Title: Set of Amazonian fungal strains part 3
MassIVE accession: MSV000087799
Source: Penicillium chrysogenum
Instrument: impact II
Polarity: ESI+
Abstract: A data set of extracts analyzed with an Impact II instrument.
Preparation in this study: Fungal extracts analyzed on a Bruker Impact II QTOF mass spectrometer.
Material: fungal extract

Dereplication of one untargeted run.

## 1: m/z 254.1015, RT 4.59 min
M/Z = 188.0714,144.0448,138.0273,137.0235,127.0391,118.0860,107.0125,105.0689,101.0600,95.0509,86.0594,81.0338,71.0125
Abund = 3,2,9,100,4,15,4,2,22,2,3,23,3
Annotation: Ion C12H16NO5+, likely [M+H]+ of C12H15NO5; structure open.
Annotated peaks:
  137.0235: C7H5O3+
  127.0391: C6H7O3+
  118.0860: C5H12NO2+
  101.0600: C5H9O2+
  81.0338: C5H5O+
Ranked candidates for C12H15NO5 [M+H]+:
  5-[(2,3-dihydroxybenzoyl)amino]pentanoic acid, O=C(O)CCCCNC(=O)c1cccc(O)c1O 0.17
  not listed 0.83

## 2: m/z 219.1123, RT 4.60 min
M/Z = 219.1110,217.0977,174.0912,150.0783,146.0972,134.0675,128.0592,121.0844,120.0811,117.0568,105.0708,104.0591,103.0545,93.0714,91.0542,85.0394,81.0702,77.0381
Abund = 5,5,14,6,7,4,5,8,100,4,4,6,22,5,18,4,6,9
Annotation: Ion C12H15N2O2+, likely [M+H]+ of C12H14N2O2; structure open.
Annotated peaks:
  219.1110: C12H15N2O2+ precursor
  174.0912: C11H12NO+ (loss of CH3NO)
  146.0972: C10H12N+ (loss of C2H3NO2)
  120.0811: C8H10N+ (loss of C4H5NO2)
  105.0708: C8H9+
  103.0545: C8H7+
  91.0542: C7H7+
  85.0394: C3H5N2O+
  81.0702: C6H9+
  77.0381: C6H5+
Ranked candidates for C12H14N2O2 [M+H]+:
  Cyclo(L-Phe-Ala), CC1NC(=O)C(Cc2ccccc2)NC1=O 0.45
  not listed 0.55

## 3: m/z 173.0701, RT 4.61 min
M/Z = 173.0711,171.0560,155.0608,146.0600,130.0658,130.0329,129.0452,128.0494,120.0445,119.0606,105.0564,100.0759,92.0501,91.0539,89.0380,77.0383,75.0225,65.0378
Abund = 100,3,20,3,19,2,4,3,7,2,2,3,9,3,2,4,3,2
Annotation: Ion formula C10H9N2O+; adduct and structure open.
Annotated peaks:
  173.0711: C10H9N2O+ precursor
  155.0608: C10H7N2+ (loss of H2O)
  146.0600: C9H8NO+ (loss of HCN)
  130.0658: C9H8N+ (loss of HNCO)
  129.0452: C8H5N2+ (loss of C2H4O)
  128.0494: C9H6N+ (loss of CH3NO)
  120.0445: C7H6NO+ (loss of C3H3N)
  119.0606: C7H7N2+ (loss of C3H2O)
  92.0501: C6H6N+ (loss of C4H3NO)
  91.0539: C7H7+ (loss of C3H2N2O)
  89.0380: C7H5+ (loss of C3H4N2O)
  77.0383: C6H5+ (loss of C4H4N2O)
  65.0378: C5H5+
